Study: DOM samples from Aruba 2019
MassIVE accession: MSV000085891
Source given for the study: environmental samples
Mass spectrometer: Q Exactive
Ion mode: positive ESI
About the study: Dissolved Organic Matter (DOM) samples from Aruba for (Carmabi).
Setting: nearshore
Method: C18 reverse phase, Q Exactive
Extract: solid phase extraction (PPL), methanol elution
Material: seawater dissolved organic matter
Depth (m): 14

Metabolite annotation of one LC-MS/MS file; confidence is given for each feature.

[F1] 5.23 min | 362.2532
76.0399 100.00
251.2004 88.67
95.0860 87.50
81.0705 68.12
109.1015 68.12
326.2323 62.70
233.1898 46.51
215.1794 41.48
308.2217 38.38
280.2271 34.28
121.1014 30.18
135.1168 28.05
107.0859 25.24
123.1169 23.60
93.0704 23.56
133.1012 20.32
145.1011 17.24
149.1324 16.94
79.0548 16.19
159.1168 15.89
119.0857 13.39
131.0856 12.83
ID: Likely formula C18H35NO6 ([M+H]+, ion C18H36NO6+). Class: Carboxylic acids and derivatives.
Chance of each structure for C18H35NO6 [M+H]+: O=C(O)CNC(=O)CCCCCCCC(O)C(O)CCCCCCO (in silico) 16%; something else 84%
Annotated peaks: m/z 76.0399 C2H6NO2+; m/z 79.0548 C6H7+; m/z 81.0705 C6H9+; m/z 93.0704 C7H9+; m/z 95.0860 C7H11+; m/z 107.0859 C8H11+; m/z 109.1015 C8H13+; m/z 119.0857 C9H11+; m/z 121.1014 C9H13+; m/z 123.1169 C9H15+; m/z 131.0856 C10H11+; m/z 133.1012 C10H13+; m/z 135.1168 C10H15+; m/z 145.1011 C11H13+; m/z 149.1324 C11H17+; m/z 159.1168 C12H15+; m/z 215.1794 C16H23+; m/z 233.1898 C16H25O+; m/z 251.2004 C16H27O2+; m/z 280.2271 C17H30NO2+ (CH6O4 lost); m/z 308.2217 C18H30NO3+ (3 H2O lost); m/z 326.2323 C18H32NO4+ (2 H2O lost)

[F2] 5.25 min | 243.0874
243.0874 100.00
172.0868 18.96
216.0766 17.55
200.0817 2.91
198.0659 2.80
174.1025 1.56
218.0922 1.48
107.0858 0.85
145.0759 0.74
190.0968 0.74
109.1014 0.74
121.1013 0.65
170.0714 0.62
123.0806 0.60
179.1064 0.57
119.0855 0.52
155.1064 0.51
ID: Level 2: lumichrome | C12H10N4O2 | [M+H]+ | Cc1cc2nc3nc(O)nc(O)c3nc2cc1C. Belongs to Organoheterocyclic compounds / Pteridines and derivatives.
Annotated peaks: m/z 172.0868 C10H10N3+ (C2HNO2 lost); m/z 198.0659 C11H8N3O+ (CH3NO lost); m/z 200.0817 C11H10N3O+ (HNCO lost); m/z 216.0766 C11H10N3O2+ (HCN lost); m/z 243.0874 precursor

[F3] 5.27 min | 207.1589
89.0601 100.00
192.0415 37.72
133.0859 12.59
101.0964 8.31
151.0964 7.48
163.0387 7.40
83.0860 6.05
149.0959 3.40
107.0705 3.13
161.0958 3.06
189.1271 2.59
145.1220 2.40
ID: C10H22O4, seen as [M+H]+; assigned to Triethylene glycol monobutyl ether, CCCCOCCOCCOCCO. Class: Organooxygen compounds.
Chance of each structure for C10H22O4 [M+H]+: Triethylene glycol monobutyl ether, CCCCOCCOCCOCCO 94%; something else 6%
Annotated peaks: m/z 83.0860 C6H11+; m/z 89.0601 C4H9O2+ from *CCOCCO; m/z 101.0964 C6H13O+ from *CCOCCCC; m/z 133.0859 C6H13O3+ from *CCOCCOCCO; m/z 151.0964 C6H15O4+ from *OCCOCCOCCO

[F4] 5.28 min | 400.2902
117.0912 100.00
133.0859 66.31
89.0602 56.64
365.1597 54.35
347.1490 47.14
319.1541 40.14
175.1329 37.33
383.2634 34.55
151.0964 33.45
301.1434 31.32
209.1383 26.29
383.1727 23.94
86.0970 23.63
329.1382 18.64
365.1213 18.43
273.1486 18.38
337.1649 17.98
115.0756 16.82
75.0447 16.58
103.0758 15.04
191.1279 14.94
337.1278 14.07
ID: Composition C18H42NO8+; not identified further.
Annotated peaks: m/z 75.0447 C3H7O2+; m/z 89.0602 C4H9O2+; m/z 103.0758 C5H11O2+; m/z 115.0756 C6H11O2+; m/z 117.0912 C6H13O2+; m/z 133.0859 C6H13O3+; m/z 151.0964 C6H15O4+; m/z 175.1329 C9H19O3+; m/z 191.1279 C9H19O4+; m/z 209.1383 C9H21O5+; m/z 383.2634 C18H39O8+ (NH3 lost)

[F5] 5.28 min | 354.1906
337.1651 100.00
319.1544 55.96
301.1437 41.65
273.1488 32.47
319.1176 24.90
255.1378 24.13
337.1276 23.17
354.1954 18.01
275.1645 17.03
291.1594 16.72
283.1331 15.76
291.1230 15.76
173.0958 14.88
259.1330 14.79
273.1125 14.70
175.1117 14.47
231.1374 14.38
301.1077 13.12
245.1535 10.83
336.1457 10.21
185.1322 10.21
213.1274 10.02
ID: Likely formula C18H24O6 ([M+NH4]+, ion C18H28NO6+).
Annotated peaks: m/z 173.0958 C12H13O+; m/z 175.1117 C12H15O+; m/z 185.1322 C14H17+; m/z 213.1274 C15H17O+; m/z 231.1374 C15H19O2+; m/z 245.1535 C16H21O2+; m/z 255.1378 C17H19O2+ (CH9NO4 lost); m/z 259.1330 C16H19O3+ (C2H9NO3 lost); m/z 273.1125 C16H17O4+ (C2H11NO2 lost); m/z 273.1488 C17H21O3+ (CH7NO3 lost); m/z 275.1645 C17H23O3+ (CH5NO3 lost); m/z 283.1331 C18H19O3+ (H9NO3 lost); m/z 291.1230 C16H19O5+ (C2H9NO lost); m/z 291.1594 C17H23O4+ (CH5NO2 lost); m/z 301.1437 C18H21O4+ (2 H2O + NH3 lost); m/z 319.1544 C18H23O5+ (H2O + NH3 lost); m/z 337.1651 C18H25O6+ (NH3 lost); m/z 354.1954 precursor

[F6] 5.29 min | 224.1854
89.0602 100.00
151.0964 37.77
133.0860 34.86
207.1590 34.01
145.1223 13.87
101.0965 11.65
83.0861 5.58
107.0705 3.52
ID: C10H22O4, seen as [M+NH4]+; assigned to Triethylene glycol monobutyl ether, CCCCOCCOCCOCCO. Class: Organooxygen compounds.
Chance of each structure for C10H22O4 [M+NH4]+: Triethylene glycol monobutyl ether, CCCCOCCOCCOCCO 96%; something else 4%
Annotated peaks: m/z 83.0861 C6H11+; m/z 89.0602 C4H9O2+ from *CCOCCO; m/z 101.0965 C6H13O+ from *CCOCCCC; m/z 145.1223 C8H17O2+ from *CCOCCOCCCC; m/z 151.0964 C6H15O4+ from *OCCOCCOCCO; m/z 207.1590 C10H23O4+ (NH3 lost)

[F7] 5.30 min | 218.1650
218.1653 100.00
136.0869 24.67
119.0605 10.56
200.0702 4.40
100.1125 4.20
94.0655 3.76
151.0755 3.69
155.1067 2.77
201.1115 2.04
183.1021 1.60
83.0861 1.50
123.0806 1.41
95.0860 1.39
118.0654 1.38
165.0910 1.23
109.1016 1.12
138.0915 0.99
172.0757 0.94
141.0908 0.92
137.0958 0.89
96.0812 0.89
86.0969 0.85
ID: Likely formula C13H19N3 ([M+H]+, ion C13H20N3+).
Chance of each structure for C13H19N3 [M+H]+: 2-cyclohexyl-1-phenylguanidine, NC(=NC1CCCCC1)Nc1ccccc1 36%; something else 64%
Annotated peaks: m/z 83.0861 C6H11+; m/z 94.0655 C6H8N+; m/z 95.0860 C7H11+; m/z 100.1125 C6H14N+; m/z 109.1016 C8H13+; m/z 118.0654 C8H8N+; m/z 119.0605 C7H7N2+ (C6H13N lost); m/z 136.0869 C7H10N3+ (C6H10 lost); m/z 218.1653 precursor

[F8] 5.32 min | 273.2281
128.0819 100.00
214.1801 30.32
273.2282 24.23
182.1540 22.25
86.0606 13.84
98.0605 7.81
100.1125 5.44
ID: Likely formula C13H28N4O2 ([M+H]+, ion C13H29N4O2+).
Chance of each structure for C13H28N4O2 [M+H]+: 3-carbamimidamido-N-(2-methoxyheptyl)-2-methylpropanamide, CCCCCC(CNC(=O)C(C)CNC(=N)N)OC 20%; CCCCCC(CNC(=O)C(C)CNC=NN)OC 17%; something else 63%
Annotated peaks: m/z 86.0606 C4H8NO+; m/z 98.0605 C5H8NO+; m/z 100.1125 C6H14N+; m/z 128.0819 C5H10N3O+; m/z 182.1540 C11H20NO+ (C2H9N3O lost); m/z 214.1801 C12H24NO2+ (CH5N3 lost); m/z 273.2282 precursor

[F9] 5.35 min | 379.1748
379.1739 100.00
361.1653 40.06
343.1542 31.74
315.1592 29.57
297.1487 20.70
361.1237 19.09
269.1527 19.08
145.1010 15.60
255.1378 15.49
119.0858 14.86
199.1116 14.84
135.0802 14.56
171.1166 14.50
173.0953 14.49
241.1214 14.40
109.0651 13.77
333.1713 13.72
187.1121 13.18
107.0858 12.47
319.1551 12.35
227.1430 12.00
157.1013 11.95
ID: Composition C20H27O7+; not identified further.
Annotated peaks: m/z 107.0858 C8H11+; m/z 109.0651 C7H9O+; m/z 119.0858 C9H11+; m/z 135.0802 C9H11O+; m/z 145.1010 C11H13+; m/z 157.1013 C12H13+; m/z 171.1166 C13H15+; m/z 187.1121 C13H15O+; m/z 199.1116 C14H15O+; m/z 227.1430 C16H19O+; m/z 255.1378 C17H19O2+; m/z 297.1487 C19H21O3+ (CH6O4 lost); m/z 315.1592 C19H23O4+ (CH2O2 + H2O lost); m/z 319.1551 C18H23O5+ (C2H4O2 lost); m/z 333.1713 C19H25O5+ (CH2O2 lost); m/z 343.1542 C20H23O5+ (2 H2O lost); m/z 361.1653 C20H25O6+ (H2O lost); m/z 379.1739 precursor

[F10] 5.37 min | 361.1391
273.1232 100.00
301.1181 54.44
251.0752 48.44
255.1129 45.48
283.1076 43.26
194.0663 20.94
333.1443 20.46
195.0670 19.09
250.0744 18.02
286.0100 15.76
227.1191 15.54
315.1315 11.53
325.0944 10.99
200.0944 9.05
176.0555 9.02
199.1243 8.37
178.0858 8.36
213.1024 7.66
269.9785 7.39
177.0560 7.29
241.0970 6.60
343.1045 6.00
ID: Likely formula C18H20N2O6 ([M+H]+, ion C18H21N2O6+).
Chance of each structure for C18H20N2O6 [M+H]+: CC1=C(CCC(=O)O)C(=Cc2[nH]c(C=O)c(C)c2CCC(=O)O)NC1=O (in silico) 9%; Cc1c(-c2[nH]c(C=O)c(CCC(=O)O)c2C)[nH]c(C=O)c1CCC(=O)O (in silico) 3%; Cc1c(C=O)[nH]c(-c2[nH]c(C=O)c(C)c2CCC(=O)O)c1CCC(=O)O (in silico) 3%; something else 85%
Annotated peaks: m/z 176.0555 C6H10NO5+; m/z 178.0858 C10H12NO2+; m/z 194.0663 C6H12NO6+; m/z 199.1243 C13H15N2+; m/z 213.1024 C13H13N2O+; m/z 227.1191 C14H15N2O+; m/z 241.0970 C14H13N2O2+; m/z 250.0744 C15H10N2O2+•; m/z 255.1129 C15H15N2O2+; m/z 273.1232 C15H17N2O3+ (C3H4O3 lost); m/z 283.1076 C16H15N2O3+ (C2H6O3 lost); m/z 301.1181 C16H17N2O4+ (C2H4O2 lost); m/z 325.0944 C18H15NO5+•; m/z 333.1443 C17H21N2O5+ (CO lost)

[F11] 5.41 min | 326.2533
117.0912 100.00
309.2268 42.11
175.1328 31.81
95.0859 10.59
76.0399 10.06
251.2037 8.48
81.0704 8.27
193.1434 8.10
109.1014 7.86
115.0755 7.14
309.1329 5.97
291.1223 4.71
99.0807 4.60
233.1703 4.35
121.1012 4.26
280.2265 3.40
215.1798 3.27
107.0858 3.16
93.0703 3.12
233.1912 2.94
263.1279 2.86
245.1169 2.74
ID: Likely formula C15H32O6 ([M+NH4]+, ion C15H36NO6+). Class: Organooxygen compounds.
Annotated peaks: m/z 81.0704 C6H9+; m/z 95.0859 C7H11+; m/z 99.0807 C6H11O+; m/z 109.1014 C8H13+; m/z 115.0755 C6H11O2+; m/z 117.0912 C6H13O2+; m/z 121.1012 C9H13+; m/z 175.1328 C9H19O3+; m/z 193.1434 C9H21O4+; m/z 309.2268 C15H33O6+ (NH3 lost)

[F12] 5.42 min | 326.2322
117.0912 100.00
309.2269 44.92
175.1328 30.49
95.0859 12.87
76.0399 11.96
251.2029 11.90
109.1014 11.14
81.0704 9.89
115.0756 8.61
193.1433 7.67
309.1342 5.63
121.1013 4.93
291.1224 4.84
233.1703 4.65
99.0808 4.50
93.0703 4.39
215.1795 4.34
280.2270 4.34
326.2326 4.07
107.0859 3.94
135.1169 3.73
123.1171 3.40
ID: Composition C18H32NO4+; not identified further.
Annotated peaks: m/z 76.0399 C2H6NO2+; m/z 81.0704 C6H9+; m/z 93.0703 C7H9+; m/z 95.0859 C7H11+; m/z 99.0808 C6H11O+; m/z 109.1014 C8H13+; m/z 115.0756 C6H11O2+; m/z 117.0912 C6H13O2+; m/z 121.1013 C9H13+; m/z 175.1328 C9H19O3+; m/z 193.1433 C9H21O4+; m/z 215.1795 C16H23+; m/z 280.2270 C17H30NO2+ (CH2O2 lost); m/z 326.2326 precursor

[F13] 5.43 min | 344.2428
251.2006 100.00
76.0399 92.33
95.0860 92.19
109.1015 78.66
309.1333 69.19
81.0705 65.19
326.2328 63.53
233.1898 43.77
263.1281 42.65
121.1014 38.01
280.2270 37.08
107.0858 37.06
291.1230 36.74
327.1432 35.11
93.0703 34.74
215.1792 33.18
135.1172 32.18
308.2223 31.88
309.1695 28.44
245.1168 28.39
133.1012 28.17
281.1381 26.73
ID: Likely formula C18H33NO5 ([M+H]+, ion C18H34NO5+). Class: Carboxylic acids and derivatives.
Chance of each structure for C18H33NO5 [M+H]+: O=C(O)CNC(=O)CCCCCCCCC(=O)CCCCCCO (in silico) 12%; 16-(carboxymethylamino)-16-oxohexadecanoic acid, O=C(O)CCCCCCCCCCCCCCC(=O)NCC(=O)O (in silico) 3%; something else 85%
Annotated peaks: m/z 76.0399 C2H6NO2+; m/z 81.0705 C6H9+; m/z 93.0703 C7H9+; m/z 95.0860 C7H11+; m/z 107.0858 C8H11+; m/z 109.1015 C8H13+; m/z 121.1014 C9H13+; m/z 133.1012 C10H13+; m/z 135.1172 C10H15+; m/z 215.1792 C16H23+; m/z 233.1898 C16H25O+; m/z 251.2006 C16H27O2+ (C2H7NO3 lost); m/z 280.2270 C17H30NO2+ (CH2O2 + H2O lost); m/z 308.2223 C18H30NO3+ (2 H2O lost); m/z 326.2328 C18H32NO4+ (H2O lost)

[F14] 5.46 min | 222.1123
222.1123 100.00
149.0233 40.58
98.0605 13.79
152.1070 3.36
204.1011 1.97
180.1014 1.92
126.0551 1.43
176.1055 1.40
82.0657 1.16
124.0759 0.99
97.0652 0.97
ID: Likely formula C12H15NO3 ([M+H]+, ion C12H16NO3+).
Chance of each structure for C12H15NO3 [M+H]+: 4-(diethylcarbamoyl)benzoic acid, CCN(CC)C(=O)c1ccc(C(=O)O)cc1 30%; 3-(Diethylcarbamoyl)benzoic acid, CCN(CC)C(=O)c1cccc(C(=O)O)c1 11%; something else 59%
Annotated peaks: m/z 98.0605 C5H8NO+; m/z 149.0233 C8H5O3+ (C4H11N lost); m/z 152.1070 C9H14NO+ (C3H2O2 lost); m/z 180.1014 C10H14NO2+ (C2H2O lost); m/z 222.1123 precursor

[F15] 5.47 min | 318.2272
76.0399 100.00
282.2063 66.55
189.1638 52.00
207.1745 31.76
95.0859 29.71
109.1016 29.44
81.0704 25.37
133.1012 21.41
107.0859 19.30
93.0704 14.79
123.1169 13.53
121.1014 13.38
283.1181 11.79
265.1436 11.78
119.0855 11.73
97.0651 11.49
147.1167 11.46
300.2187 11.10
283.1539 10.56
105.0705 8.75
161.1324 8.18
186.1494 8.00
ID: Likely formula C16H31NO5 ([M+H]+, ion C16H32NO5+). Class: Carboxylic acids and derivatives.
Annotated peaks: m/z 76.0399 C2H6NO2+; m/z 81.0704 C6H9+; m/z 93.0704 C7H9+; m/z 95.0859 C7H11+; m/z 97.0651 C6H9O+; m/z 105.0705 C8H9+; m/z 107.0859 C8H11+; m/z 109.1016 C8H13+; m/z 119.0855 C9H11+; m/z 121.1014 C9H13+; m/z 123.1169 C9H15+; m/z 133.1012 C10H13+; m/z 147.1167 C11H15+; m/z 161.1324 C12H17+; m/z 186.1494 C10H20NO2+; m/z 189.1638 C14H21+; m/z 207.1745 C14H23O+; m/z 282.2063 C16H28NO3+ (2 H2O lost)

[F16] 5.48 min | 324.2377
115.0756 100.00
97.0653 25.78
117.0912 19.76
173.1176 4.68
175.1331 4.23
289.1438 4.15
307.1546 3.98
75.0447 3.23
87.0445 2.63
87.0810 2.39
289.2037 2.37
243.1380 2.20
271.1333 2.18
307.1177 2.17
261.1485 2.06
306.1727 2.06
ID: Likely formula C15H30O6 ([M+NH4]+, ion C15H34NO6+).
Annotated peaks: m/z 97.0653 C6H9O+; m/z 115.0756 C6H11O2+; m/z 117.0912 C6H13O2+; m/z 173.1176 C9H17O3+; m/z 175.1331 C9H19O3+

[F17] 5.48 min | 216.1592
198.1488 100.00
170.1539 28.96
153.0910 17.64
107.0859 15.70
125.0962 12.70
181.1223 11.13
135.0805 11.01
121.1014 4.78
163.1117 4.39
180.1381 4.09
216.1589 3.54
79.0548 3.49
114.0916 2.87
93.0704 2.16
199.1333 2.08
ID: Likely formula C11H21NO3 ([M+H]+, ion C11H22NO3+).
Chance of each structure for C11H21NO3 [M+H]+: CN(C)C(=O)CCCCCCCC(=O)O (in silico) 19%; something else 81%
Annotated peaks: m/z 107.0859 C8H11+; m/z 121.1014 C9H13+ (C2H9NO3 lost); m/z 125.0962 C8H13O+ (C3H9NO2 lost); m/z 135.0805 C9H11O+ (C2H11NO2 lost); m/z 153.0910 C9H13O2+ (C2H9NO lost); m/z 163.1117 C11H15O+ (2 H2O + NH3 lost); m/z 170.1539 C10H20NO+ (CH2O2 lost); m/z 180.1381 C11H18NO+ (2 H2O lost); m/z 181.1223 C11H17O2+ (H2O + NH3 lost); m/z 198.1488 C11H20NO2+ (H2O lost); m/z 216.1589 precursor

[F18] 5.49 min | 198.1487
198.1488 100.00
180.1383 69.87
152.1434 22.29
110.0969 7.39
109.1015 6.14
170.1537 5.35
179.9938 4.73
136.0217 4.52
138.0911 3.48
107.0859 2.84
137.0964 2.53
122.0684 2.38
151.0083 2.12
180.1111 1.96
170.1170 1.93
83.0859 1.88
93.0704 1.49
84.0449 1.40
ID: Composition C11H20NO2+; not identified further.
Annotated peaks: m/z 107.0859 C8H11+ (C3H9NO2 lost); m/z 109.1015 C8H13+ (C3H7NO2 lost); m/z 110.0969 C7H12N+ (C4H8O2 lost); m/z 138.0911 C8H12NO+ (C3H8O lost); m/z 152.1434 C10H18N+ (CH2O2 lost); m/z 170.1537 C10H20NO+ (CO lost); m/z 180.1383 C11H18NO+ (H2O lost); m/z 198.1488 precursor

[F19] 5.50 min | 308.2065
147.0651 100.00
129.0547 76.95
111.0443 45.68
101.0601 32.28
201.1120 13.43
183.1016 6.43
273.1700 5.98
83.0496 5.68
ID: Likely formula C14H26O6 ([M+NH4]+, ion C14H30NO6+). Class: Fatty Acyls.
Chance of each structure for C14H26O6 [M+NH4]+: AA-BD2 linear, O=C(CCCCC(=O)OCCCCO)OCCCCO 8%; bis(1-hydroxybutyl) hexanedioate, CCCC(O)OC(=O)CCCCC(=O)OC(O)CCC 5%; something else 87%
Annotated peaks: m/z 83.0496 C5H7O+; m/z 101.0601 C5H9O2+; m/z 111.0443 C6H7O2+; m/z 129.0547 C6H9O3+; m/z 147.0651 C6H11O4+; m/z 273.1700 C14H25O5+ (H2O + NH3 lost)

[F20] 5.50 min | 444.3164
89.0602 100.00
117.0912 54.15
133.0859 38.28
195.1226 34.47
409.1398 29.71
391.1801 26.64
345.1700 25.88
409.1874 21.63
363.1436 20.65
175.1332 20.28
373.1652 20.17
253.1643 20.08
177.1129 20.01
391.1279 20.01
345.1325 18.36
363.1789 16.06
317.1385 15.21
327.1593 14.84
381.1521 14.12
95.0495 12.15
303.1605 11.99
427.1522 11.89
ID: Likely formula C20H42O9 ([M+NH4]+, ion C20H46NO9+).
Annotated peaks: m/z 89.0602 C4H9O2+; m/z 95.0495 C6H7O+; m/z 117.0912 C6H13O2+; m/z 133.0859 C6H13O3+; m/z 175.1332 C9H19O3+; m/z 177.1129 C8H17O4+; m/z 195.1226 C8H19O5+; m/z 253.1643 C11H25O6+

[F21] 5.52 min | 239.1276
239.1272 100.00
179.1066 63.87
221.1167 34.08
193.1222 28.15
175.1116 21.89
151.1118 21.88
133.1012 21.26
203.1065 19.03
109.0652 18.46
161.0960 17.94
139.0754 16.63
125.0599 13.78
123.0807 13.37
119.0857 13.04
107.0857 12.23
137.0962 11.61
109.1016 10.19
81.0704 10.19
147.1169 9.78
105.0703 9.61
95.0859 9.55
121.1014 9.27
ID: Likely formula C13H18O4 ([M+H]+, ion C13H19O4+).
Annotated peaks: m/z 81.0704 C6H9+; m/z 95.0859 C7H11+; m/z 105.0703 C8H9+; m/z 107.0857 C8H11+; m/z 109.0652 C7H9O+; m/z 109.1016 C8H13+; m/z 119.0857 C9H11+; m/z 121.1014 C9H13+; m/z 123.0807 C8H11O+; m/z 125.0599 C7H9O2+; m/z 133.1012 C10H13+; m/z 137.0962 C9H13O+; m/z 139.0754 C8H11O2+; m/z 147.1169 C11H15+ (C2H4O4 lost); m/z 151.1118 C10H15O+ (C3H4O3 lost); m/z 161.0960 C11H13O+ (C2H6O3 lost); m/z 175.1116 C12H15O+ (CH2O2 + H2O lost); m/z 179.1066 C11H15O2+ (C2H4O2 lost); m/z 193.1222 C12H17O2+ (CH2O2 lost); m/z 203.1065 C13H15O2+ (2 H2O lost); m/z 221.1167 C13H17O3+ (H2O lost); m/z 239.1272 precursor

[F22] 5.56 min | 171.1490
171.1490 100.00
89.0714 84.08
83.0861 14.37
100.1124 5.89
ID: Likely formula C9H18N2O ([M+H]+, ion C9H19N2O+).
Chance of each structure for C9H18N2O [M+H]+: 2-amino-N-cyclohexylpropanamide, CC(N)C(=O)NC1CCCCC1 8%; 2-(methylamino)-N-(1-methylcyclopentyl)acetamide, CNCC(=O)NC1(C)CCCC1 4%; 1-Cyclohexyl-3-ethylurea, CCNC(=O)NC1CCCCC1 4%; something else 84%
Annotated peaks: m/z 83.0861 C6H11+ (C3H8N2O lost); m/z 89.0714 C3H9N2O+ (C6H10 lost); m/z 100.1124 C6H14N+ (C3H5NO lost); m/z 171.1490 precursor

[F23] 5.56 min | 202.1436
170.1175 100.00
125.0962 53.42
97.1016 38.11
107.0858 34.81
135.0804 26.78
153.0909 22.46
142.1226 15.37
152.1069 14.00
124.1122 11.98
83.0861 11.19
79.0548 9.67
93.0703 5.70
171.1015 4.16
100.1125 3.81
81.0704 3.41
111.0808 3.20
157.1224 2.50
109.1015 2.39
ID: Composition C10H20NO3+; not identified further.
Annotated peaks: m/z 79.0548 C6H7+; m/z 83.0861 C6H11+; m/z 93.0703 C7H9+; m/z 97.1016 C7H13+; m/z 107.0858 C8H11+ (C2H9NO3 lost); m/z 124.1122 C8H14N+ (C2H6O3 lost); m/z 125.0962 C8H13O+ (C2H7NO2 lost); m/z 135.0804 C9H11O+ (CH9NO2 lost); m/z 142.1226 C8H16NO+ (C2H4O2 lost); m/z 152.1069 C9H14NO+ (CH6O2 lost); m/z 153.0909 C9H13O2+ (CH7NO lost); m/z 170.1175 C9H16NO2+ (CH4O lost); m/z 171.1015 C9H15O3+ (CH5N lost)

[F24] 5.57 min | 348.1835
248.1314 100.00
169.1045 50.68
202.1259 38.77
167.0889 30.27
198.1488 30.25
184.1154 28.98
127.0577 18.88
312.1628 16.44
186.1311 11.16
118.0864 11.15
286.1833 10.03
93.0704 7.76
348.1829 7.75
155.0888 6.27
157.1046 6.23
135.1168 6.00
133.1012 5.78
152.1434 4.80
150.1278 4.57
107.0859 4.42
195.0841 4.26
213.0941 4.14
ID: Likely formula C16H29NO5S ([M+H]+, ion C16H30NO5S+). Class: Carboxylic acids and derivatives.
Annotated peaks: m/z 93.0704 C7H9+; m/z 107.0859 C8H11+; m/z 118.0864 C5H12NO2+; m/z 127.0577 C7H11S+; m/z 133.1012 C10H13+; m/z 135.1168 C10H15+; m/z 150.1278 C10H16N+; m/z 152.1434 C10H18N+; m/z 155.0888 C9H15S+; m/z 157.1046 C9H17S+; m/z 167.0889 C10H15S+; m/z 169.1045 C10H17S+; m/z 184.1154 C10H18NS+; m/z 186.1311 C10H20NS+; m/z 198.1488 C11H20NO2+; m/z 202.1259 C10H20NOS+; m/z 213.0941 C11H17O2S+; m/z 248.1314 C11H22NO3S+; m/z 286.1833 C15H28NO2S+ (CH2O3 lost); m/z 312.1628 C16H26NO3S+ (2 H2O lost); m/z 348.1829 precursor

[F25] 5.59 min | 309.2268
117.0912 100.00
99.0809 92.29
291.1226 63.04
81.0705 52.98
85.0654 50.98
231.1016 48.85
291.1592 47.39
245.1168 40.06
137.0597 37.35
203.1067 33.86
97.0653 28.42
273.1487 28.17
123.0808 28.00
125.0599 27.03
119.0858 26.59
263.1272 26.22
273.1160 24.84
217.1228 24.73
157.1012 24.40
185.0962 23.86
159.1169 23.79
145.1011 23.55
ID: Likely formula C15H32O6 ([M+H]+, ion C15H33O6+).
Annotated peaks: m/z 81.0705 C6H9+; m/z 85.0654 C5H9O+; m/z 97.0653 C6H9O+; m/z 99.0809 C6H11O+; m/z 117.0912 C6H13O2+; m/z 119.0858 C9H11+; m/z 123.0808 C8H11O+; m/z 125.0599 C7H9O2+; m/z 137.0597 C8H9O2+; m/z 145.1011 C11H13+; m/z 157.1012 C12H13+; m/z 159.1169 C12H15+
